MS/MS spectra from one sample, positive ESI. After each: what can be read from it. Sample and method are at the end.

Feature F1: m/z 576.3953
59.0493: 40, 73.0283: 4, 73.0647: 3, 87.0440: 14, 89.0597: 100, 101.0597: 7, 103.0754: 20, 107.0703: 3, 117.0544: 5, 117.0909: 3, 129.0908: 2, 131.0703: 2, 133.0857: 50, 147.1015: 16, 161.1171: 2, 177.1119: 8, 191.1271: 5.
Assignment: Likely formula C26H54O12 ([M+NH4]+, ion C26H58NO12+). RT = 2.9 min.
Structure candidates for C26H54O12 [M+NH4]+, most likely first: COCCOCCOCCOCCOCCOCCOCCOCCOCCOCCOCCOC(C)C: 21% | CCCOCCOCCOCCOCCOCCOCCOCCOCCOCCOCCOCCOC: 9% | CCCOCCOCCOCCOCC(COCCOCCOCCOC)OCCOCCOCCOC: 4% | none of these: 66%

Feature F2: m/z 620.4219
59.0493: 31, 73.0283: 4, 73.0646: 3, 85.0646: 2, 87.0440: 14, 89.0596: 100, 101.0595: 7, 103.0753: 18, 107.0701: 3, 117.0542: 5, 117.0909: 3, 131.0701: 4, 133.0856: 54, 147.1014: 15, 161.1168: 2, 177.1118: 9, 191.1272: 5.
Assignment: Likely formula C28H58O13 ([M+NH4]+, ion C28H62NO13+). RT = 2.9 min

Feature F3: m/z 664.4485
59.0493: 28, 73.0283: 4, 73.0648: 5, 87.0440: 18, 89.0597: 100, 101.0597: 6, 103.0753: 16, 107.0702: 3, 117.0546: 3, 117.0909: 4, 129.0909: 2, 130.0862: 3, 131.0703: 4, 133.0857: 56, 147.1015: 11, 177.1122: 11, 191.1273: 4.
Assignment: Likely formula C30H62O14 ([M+NH4]+, ion C30H66NO14+). Likely class: Organooxygen compounds. RT = 2.9 min

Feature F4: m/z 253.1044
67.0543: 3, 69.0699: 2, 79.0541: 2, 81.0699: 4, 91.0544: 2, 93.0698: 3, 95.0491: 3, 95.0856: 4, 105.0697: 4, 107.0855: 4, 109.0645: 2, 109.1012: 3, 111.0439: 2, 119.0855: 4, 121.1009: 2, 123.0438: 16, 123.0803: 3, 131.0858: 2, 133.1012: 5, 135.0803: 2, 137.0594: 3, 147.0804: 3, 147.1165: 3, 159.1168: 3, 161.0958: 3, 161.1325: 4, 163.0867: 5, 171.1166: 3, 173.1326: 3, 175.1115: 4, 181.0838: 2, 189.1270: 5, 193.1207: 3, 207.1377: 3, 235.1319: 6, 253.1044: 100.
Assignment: Likely formula C11H18O5 ([M+Na]+, ion C11H18NaO5+). This ion alone may not settle the call. RT = 2.9 min

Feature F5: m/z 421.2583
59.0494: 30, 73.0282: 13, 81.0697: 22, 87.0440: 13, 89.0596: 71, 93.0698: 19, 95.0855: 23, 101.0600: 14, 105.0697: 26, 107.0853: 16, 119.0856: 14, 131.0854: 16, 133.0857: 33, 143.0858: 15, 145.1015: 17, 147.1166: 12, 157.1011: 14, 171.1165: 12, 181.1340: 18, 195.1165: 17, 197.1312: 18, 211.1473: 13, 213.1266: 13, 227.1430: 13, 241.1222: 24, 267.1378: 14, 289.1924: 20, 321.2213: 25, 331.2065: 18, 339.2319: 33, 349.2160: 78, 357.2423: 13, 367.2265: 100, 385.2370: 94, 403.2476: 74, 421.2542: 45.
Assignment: Peaks explained: 385.2370 C24H33O4+, 367.2265 C24H31O3+. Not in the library, but it fragments like Dehydrocholic acid (CC(CCC(=O)O)C1CCC2C3C(=O)CC4CC(=O)CCC4(C)C3CC(=O)C12C) offset by +18.0106 = +H2O. That gives C24H37O6+. The link is tentative. RT = 2.9 min

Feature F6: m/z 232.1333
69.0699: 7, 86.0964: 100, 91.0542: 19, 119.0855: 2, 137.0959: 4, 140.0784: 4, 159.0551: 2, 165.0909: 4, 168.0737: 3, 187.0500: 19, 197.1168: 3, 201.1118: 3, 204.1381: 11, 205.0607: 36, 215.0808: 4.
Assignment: The ion is C14H18NO2+. RT = 3.0 min

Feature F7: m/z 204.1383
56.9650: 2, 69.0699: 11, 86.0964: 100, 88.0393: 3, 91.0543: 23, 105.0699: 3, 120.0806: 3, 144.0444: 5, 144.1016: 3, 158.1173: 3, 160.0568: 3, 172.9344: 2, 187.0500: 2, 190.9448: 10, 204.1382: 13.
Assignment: Peaks explained: 91.0543 C7H7+, 86.0964 C5H12N+, 69.0699 C5H9+. The ion is C13H18NO+. RT = 3.0 min

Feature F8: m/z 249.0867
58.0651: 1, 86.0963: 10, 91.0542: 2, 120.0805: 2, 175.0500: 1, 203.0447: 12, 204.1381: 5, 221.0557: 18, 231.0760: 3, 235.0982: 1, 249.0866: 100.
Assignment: Likely formula C12H12N2O4 ([M+H]+, ion C12H13N2O4+). RT = 3.0 min.
Structure candidates for C12H12N2O4 [M+H]+, most likely first: Hydroxynalidixic acid, CCn1cc(C(=O)O)c(=O)c2ccc(CO)nc21: 10% | CCn1cc(C(=O)O)c(=O)c2cc(O)c(C)nc21: 4% | none of these: 86%

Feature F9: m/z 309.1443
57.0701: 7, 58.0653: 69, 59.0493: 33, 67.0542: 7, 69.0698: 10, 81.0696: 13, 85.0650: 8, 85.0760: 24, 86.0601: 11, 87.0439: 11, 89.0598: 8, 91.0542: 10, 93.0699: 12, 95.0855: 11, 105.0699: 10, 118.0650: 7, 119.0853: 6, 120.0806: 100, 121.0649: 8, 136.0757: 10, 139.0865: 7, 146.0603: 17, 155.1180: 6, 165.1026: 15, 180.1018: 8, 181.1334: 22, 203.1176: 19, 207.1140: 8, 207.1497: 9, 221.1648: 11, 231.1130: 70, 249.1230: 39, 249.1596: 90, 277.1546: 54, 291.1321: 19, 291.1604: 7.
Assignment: The ion is C15H21N2O5+. RT = 3.0 min

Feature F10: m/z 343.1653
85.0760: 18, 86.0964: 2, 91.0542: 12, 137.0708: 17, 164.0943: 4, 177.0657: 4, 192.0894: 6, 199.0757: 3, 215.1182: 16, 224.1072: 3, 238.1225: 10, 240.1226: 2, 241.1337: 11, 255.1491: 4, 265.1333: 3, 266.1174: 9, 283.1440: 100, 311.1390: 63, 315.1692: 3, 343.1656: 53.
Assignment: Assigned ions: 311.1390 C18H19N2O3+, 283.1440 C17H19N2O2+, 137.0708 C7H9N2O+, 85.0760 C4H9N2+. Likely formula C19H22N2O4 ([M+H]+, ion C19H23N2O4+). RT = 3.0 min

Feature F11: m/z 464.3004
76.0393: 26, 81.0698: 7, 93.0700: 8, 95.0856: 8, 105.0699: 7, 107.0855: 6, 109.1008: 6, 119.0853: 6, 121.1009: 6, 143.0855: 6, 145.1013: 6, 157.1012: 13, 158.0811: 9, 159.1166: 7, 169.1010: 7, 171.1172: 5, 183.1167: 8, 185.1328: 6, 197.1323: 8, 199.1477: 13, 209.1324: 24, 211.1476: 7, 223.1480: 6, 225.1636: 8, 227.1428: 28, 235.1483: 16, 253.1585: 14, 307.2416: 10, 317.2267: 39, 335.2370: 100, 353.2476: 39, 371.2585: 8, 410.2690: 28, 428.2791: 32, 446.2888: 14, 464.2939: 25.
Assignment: Level 3: related to the [M+H]+ ion of glycocholic acid, CC(CCC(=O)NCC(=O)O)C1CCC2C3C(O)CC4CC(O)CCC4(C)C3CC(O)C12C, with -H2 (-2.0157 Da). Ion C26H42NO6+, neutral C26H41NO6. Probably two fewer hydrogens (one more ring or double bond); the site is not known. Treat the relationship as a lead only. RT = 3.0 min

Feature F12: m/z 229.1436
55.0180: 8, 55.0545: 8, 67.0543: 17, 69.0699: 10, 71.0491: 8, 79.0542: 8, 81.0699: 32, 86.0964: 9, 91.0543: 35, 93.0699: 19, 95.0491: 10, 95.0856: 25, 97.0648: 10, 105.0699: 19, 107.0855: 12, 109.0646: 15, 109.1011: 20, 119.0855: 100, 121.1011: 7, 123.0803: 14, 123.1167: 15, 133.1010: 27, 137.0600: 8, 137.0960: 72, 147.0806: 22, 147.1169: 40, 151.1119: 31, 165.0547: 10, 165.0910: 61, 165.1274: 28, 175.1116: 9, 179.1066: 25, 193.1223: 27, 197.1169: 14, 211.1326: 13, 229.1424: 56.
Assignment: Likely formula C12H20O4 ([M+H]+, ion C12H21O4+). RT = 3.0 min

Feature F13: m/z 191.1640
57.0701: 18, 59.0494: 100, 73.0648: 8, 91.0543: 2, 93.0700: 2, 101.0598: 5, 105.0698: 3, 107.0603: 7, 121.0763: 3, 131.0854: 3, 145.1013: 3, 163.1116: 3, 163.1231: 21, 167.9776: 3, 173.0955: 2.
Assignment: Likely formula C10H22O3 ([M+H]+, ion C10H23O3+). RT = 3.0 min.
Structure candidates for C10H22O3 [M+H]+, most likely first: 1-(1-butoxypropan-2-yloxy)propan-2-ol, CCCCOCC(C)OCC(C)O: 24% | 2-(2-butoxypropoxy)propan-1-ol, CCCCOC(C)COC(C)CO: 5% | 3-(3-butoxypropoxy)propan-1-ol, CCCCOCCCOCCCO (in silico): 3% | none of these: 68%

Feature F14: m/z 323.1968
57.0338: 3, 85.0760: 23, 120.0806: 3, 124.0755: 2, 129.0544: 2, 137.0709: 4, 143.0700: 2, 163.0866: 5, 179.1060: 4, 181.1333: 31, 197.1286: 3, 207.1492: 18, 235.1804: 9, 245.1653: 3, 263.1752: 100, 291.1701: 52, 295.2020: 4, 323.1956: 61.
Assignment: Ion formula probably C17H27N2O4+. RT = 3.0 min

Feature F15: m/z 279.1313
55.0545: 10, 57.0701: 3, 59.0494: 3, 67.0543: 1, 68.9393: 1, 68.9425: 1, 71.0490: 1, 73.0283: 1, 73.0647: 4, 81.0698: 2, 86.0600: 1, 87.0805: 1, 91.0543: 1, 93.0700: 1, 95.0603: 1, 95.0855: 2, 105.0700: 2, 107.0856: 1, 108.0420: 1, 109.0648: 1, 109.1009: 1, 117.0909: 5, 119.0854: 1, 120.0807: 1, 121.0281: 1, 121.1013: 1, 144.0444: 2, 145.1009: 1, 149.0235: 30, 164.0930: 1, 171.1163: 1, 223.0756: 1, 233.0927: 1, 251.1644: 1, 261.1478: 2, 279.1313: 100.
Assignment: The ion is C12H20N2NaO4+. This ion alone may not settle the call. RT = 3.0 min

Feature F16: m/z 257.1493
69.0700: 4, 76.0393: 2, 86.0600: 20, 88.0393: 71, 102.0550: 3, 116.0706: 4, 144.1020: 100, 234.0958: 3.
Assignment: Fragments: 144.1020 C7H14NO2+, 88.0393 C3H6NO2+, 86.0600 C4H8NO+. Ion formula probably C12H21N2O4+. RT = 3.0 min

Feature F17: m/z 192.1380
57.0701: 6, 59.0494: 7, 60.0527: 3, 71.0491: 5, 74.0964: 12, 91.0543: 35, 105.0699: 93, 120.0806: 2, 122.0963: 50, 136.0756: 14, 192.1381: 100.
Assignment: Fragments: 122.0963 C8H12N+, 105.0699 C8H9+, 91.0543 C7H7+. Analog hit: 3-hydroxypentanoyl phenethylamine | CCC(O)CC(=O)NCCc1ccccc1 | [M+H-H2O]+ | delta -12.0000 | -C. That gives C12H18NO+. The link is tentative. RT = 3.1 min

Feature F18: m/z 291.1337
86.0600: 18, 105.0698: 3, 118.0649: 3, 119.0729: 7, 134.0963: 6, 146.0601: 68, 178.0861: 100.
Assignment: Likely formula C15H18N2O4 ([M+H]+, ion C15H19N2O4+). RT = 3.1 min

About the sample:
Organism or sample type: Ruegeria arenilitoris
MS platform: Q Exactive Plus
Preparation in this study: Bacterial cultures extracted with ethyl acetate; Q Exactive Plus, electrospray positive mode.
Sample metadata: extract: ethyl acetate; material: bacterial culture extract from marine coral isolate; method: Q Exactive Plus, positive ESI
Study: 18 Bacterial Strains 03092020
Tags: marine, bacteria
